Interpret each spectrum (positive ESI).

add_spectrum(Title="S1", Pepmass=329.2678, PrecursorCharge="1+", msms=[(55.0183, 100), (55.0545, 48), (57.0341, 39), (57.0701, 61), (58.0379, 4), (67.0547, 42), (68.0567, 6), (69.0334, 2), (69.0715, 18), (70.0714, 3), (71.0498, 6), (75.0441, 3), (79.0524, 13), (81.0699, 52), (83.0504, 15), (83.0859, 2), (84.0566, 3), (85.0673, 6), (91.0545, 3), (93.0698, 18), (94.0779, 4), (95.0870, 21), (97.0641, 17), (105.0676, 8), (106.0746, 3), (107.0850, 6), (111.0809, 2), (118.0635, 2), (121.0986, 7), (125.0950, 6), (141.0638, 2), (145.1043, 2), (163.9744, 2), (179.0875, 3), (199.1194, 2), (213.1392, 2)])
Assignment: Main product ions: 81.0699 C6H9+, 57.0701 C4H9+, 55.0545 C4H7+, 55.0183 C3H3O+. Likely formula C19H36O4 ([M+H]+, ion C19H37O4+). RT 3.0 min.

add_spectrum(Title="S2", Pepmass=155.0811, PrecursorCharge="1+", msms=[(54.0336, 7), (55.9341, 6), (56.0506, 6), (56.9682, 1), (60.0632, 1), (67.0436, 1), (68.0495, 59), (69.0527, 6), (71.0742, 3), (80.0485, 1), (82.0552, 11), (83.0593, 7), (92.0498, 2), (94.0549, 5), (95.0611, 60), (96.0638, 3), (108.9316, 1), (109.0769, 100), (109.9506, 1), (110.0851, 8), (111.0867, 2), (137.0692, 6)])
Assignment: Peaks explained: 109.0769 C6H9N2+, 95.0611 C5H7N2+, 83.0593 C4H7N2+, 68.0495 C4H6N+. Likely formula C7H10N2O2 ([M+H]+, ion C7H11N2O2+). RT 0.5 min.

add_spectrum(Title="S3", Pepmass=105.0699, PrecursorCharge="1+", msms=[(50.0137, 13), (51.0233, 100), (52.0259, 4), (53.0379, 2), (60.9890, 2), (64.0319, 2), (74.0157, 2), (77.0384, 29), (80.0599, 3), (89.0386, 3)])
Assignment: Peaks explained: 77.0384 C6H5+, 51.0233 C4H3+. Composition C8H9+; not identified further. RT 0.6 min.

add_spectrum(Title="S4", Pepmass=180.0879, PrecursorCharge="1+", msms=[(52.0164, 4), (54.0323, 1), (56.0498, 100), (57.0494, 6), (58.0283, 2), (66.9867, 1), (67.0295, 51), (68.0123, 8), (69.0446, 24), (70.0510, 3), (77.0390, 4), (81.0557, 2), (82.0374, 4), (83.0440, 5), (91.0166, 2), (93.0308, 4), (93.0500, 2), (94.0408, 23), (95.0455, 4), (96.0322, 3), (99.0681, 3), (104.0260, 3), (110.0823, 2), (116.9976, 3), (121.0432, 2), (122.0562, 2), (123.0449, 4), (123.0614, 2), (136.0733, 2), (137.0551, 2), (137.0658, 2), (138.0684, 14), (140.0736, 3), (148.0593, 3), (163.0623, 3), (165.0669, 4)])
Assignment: Peaks explained: 69.0446 C3H5N2+, 67.0295 C3H3N2+, 56.0498 C3H6N+. Composition C7H10N5O+; not identified further. Likely class: Imidazopyrimidines. RT 0.3 min.
Candidates for C7H10N5O [M+H]+, with the chance of each: 2-amino-8,9-dimethyl-1,7-dihydropurin-9-ium-6-one, Cc1[nH]c2c(=O)[nH]c(N)nc2[n+]1C: 33%; not listed: 67%

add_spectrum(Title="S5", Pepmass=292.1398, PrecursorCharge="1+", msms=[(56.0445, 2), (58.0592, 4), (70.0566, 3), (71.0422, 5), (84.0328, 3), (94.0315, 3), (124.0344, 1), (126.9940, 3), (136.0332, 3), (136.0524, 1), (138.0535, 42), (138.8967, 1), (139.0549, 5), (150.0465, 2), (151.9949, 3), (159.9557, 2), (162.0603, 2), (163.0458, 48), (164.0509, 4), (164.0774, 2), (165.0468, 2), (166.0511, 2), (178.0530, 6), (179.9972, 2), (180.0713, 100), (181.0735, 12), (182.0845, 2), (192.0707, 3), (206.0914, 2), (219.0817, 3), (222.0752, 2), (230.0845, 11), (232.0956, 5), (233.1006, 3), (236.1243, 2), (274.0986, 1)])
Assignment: No annotation. RT 0.4 min.

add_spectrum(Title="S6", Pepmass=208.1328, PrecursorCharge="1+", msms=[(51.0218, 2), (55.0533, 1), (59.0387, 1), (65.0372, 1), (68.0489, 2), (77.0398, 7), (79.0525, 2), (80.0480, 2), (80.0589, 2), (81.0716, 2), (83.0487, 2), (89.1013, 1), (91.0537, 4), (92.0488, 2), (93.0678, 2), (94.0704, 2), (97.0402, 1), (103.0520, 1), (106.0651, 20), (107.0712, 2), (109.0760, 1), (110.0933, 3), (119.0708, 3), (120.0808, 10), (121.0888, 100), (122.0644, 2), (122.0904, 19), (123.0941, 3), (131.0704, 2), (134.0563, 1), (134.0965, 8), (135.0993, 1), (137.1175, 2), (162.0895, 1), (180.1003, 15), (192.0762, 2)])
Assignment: Peaks explained: 180.1003 C10H14NO2+, 134.0965 C9H12N+, 120.0808 C8H10N+, 106.0651 C7H8N+. Composition C12H18NO2+; not identified further. RT 0.8 min.

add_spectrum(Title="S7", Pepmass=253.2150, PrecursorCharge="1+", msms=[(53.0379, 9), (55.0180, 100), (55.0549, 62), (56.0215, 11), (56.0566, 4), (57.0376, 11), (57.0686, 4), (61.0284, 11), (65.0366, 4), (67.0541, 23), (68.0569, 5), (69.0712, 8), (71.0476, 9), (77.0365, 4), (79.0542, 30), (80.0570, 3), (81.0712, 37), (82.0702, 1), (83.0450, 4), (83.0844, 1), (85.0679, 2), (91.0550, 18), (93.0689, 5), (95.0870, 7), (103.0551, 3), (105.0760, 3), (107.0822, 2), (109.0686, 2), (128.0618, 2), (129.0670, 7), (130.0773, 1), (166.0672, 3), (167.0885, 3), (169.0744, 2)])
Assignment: Main product ions: 55.0549 C4H7+, 55.0180 C3H3O+. Composition C16H29O2+; not identified further. RT 3.0 min.

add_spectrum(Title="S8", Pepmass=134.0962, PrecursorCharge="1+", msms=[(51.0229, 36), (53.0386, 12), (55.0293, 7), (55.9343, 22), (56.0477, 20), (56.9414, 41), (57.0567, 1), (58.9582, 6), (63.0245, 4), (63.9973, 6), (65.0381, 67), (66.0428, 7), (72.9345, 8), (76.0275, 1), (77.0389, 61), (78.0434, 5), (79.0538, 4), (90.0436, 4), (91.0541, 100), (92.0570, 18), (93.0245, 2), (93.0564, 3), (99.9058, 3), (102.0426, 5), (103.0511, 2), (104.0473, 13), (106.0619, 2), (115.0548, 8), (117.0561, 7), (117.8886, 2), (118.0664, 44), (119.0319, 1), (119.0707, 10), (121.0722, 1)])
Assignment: Fragment formulas: 91.0541 C7H7+, 77.0389 C6H5+, 65.0381 C5H5+. Composition C9H12N+; not identified further. RT 1.3 min.

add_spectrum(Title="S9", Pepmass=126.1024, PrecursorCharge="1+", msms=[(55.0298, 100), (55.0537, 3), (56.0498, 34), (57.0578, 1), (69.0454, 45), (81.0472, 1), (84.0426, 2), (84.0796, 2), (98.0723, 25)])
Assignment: Main product ions: 69.0454 C3H5N2+, 55.0298 C2H3N2+. Likely formula C6H11N3 ([M+H]+, ion C6H12N3+). RT 0.3 min.
Candidates for C6H11N3 [M+H]+, with the chance of each: 1,2,3,5,6,7-hexahydroimidazo[1,2-a]pyrimidine, C1CN=C2NCCN2C1: 8%; 1,4-diazepane-1-carbonitrile, N#CN1CCCNCC1: 4%; not listed: 88%

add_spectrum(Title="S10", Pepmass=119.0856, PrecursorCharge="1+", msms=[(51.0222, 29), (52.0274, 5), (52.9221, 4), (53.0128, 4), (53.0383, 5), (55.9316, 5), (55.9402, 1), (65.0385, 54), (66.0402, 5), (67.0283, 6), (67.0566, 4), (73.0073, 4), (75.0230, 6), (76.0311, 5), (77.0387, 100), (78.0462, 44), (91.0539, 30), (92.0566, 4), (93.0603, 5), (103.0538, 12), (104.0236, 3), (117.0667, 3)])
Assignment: Main product ions: 91.0539 C7H7+, 77.0387 C6H5+, 65.0385 C5H5+, 51.0222 C4H3+. Composition C9H11+; not identified further. RT 2.8 min.

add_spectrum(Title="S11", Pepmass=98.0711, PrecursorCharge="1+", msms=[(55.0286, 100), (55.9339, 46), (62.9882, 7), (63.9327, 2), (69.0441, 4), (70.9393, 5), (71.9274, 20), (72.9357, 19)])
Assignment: Likely formula C4H7N3 ([M+H]+, ion C4H8N3+). RT 1.0 min.

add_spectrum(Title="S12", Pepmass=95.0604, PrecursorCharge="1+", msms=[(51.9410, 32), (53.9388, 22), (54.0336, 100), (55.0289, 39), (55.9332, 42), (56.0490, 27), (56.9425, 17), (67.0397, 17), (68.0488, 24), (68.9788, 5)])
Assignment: Main product ions: 68.0488 C4H6N+, 56.0490 C3H6N+, 55.0289 C2H3N2+, 54.0336 C3H4N+. Composition C5H7N2+; not identified further. RT 0.2 min.

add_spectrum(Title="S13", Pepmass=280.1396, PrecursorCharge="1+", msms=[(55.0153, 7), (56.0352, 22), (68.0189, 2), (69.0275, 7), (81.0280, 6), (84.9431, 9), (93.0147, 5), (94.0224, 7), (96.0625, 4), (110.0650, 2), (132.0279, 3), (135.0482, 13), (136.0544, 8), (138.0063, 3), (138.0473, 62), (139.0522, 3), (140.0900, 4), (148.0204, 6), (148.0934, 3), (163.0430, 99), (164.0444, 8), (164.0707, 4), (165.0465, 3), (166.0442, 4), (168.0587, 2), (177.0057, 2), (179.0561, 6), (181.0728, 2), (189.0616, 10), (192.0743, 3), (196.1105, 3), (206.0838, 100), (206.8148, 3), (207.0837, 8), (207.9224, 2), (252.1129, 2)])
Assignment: No annotation. RT 0.9 min.

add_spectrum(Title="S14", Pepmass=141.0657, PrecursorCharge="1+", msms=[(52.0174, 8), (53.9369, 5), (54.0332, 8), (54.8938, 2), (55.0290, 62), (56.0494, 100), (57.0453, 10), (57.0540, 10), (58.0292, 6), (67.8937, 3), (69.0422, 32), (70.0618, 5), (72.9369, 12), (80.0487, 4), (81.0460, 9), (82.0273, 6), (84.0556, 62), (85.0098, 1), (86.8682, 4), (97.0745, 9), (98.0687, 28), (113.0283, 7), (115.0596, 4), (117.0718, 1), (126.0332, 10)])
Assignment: Fragments: 97.0745 C5H9N2+, 81.0460 C4H5N2+, 57.0453 C2H5N2+, 56.0494 C3H6N+, 55.0290 C2H3N2+, 52.0174 C3H2N+. Likely formula C6H8N2O2 ([M+H]+, ion C6H9N2O2+). RT 0.5 min.
Candidates for C6H8N2O2 [M+H]+, with the chance of each: 1,3-dimethyluracil, Cn1ccc(=O)n(C)c1=O: 19%; 3-Methyl-thymine, Cc1cnc(O)n(C)c1=O: 3%; not listed: 78%

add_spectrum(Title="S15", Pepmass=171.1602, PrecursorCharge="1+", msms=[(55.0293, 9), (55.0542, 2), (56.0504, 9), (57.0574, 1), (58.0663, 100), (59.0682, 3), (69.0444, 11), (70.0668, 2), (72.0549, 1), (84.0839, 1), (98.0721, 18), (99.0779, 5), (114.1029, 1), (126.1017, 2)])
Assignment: Fragment formulas: 98.0721 C4H8N3+, 69.0444 C3H5N2+, 58.0663 C3H8N+, 56.0504 C3H6N+, 55.0293 C2H3N2+. Likely formula C8H18N4 ([M+H]+, ion C8H19N4+). RT 0.3 min.
Candidates for C8H18N4 [M+H]+, with the chance of each: CN(C)CCCNC1=NCCN1: 30%; CN(C)CCCN1CCN=C1N (in silico): 6%; not listed: 64%

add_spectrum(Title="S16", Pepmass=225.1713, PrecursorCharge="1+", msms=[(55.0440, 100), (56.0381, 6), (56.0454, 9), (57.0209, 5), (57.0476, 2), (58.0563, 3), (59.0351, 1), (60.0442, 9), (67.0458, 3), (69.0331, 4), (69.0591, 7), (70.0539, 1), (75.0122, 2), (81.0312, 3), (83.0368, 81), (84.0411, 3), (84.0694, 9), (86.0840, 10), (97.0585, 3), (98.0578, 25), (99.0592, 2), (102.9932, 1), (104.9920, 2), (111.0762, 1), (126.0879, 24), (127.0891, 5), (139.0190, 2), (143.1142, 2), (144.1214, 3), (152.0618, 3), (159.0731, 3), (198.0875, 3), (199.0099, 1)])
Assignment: Unknown. RT 1.0 min.

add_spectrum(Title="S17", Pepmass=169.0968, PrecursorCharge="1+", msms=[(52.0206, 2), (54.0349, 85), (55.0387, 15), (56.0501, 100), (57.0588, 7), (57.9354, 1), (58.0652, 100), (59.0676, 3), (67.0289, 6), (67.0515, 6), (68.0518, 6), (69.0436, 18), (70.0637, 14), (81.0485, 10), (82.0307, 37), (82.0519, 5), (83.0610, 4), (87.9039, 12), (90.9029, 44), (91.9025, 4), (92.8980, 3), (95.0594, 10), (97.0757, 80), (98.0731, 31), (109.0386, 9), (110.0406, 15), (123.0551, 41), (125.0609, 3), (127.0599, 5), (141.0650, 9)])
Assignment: Assigned ions: 123.0551 C6H7N2O+, 97.0757 C5H9N2+, 69.0436 C3H5N2+, 58.0652 C3H8N+, 56.0501 C3H6N+, 54.0349 C3H4N+. Likely formula C8H12N2O2 ([M+H]+, ion C8H13N2O2+). RT 0.4 min.
Candidates for C8H12N2O2 [M+H]+, with the chance of each: ethyl 1,5-dimethylpyrazole-4-carboxylate, CCOC(=O)c1cnn(C)c1C: 31%; CCOC(=O)c1c(C)n[nH]c1C: 6%; not listed: 63%

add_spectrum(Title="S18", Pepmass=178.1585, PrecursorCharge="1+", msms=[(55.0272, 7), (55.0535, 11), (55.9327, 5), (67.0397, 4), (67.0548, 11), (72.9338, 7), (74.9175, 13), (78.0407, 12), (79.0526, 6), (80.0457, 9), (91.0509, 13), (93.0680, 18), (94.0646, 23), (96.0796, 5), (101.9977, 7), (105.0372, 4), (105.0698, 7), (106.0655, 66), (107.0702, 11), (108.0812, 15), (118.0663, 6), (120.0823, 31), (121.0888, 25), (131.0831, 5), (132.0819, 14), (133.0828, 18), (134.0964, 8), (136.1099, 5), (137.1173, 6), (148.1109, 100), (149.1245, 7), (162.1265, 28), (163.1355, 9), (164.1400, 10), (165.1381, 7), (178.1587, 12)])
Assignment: Assigned ions: 148.1109 C10H14N+, 106.0655 C7H8N+. Likely formula C12H19N ([M+H]+, ion C12H20N+). RT 1.2 min.

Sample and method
Source given for the study: Marine sponges, algae and tunicates
Study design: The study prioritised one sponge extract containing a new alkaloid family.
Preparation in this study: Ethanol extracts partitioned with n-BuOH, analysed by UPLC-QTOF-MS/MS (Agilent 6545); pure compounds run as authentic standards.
Sample metadata: material: marine sponge n-BuOH extract; extract: n-BuOH partition of EtOH extract; method: UPLC-QTOF MS/MS, Agilent 6545
Project: Marine Specimens Lab
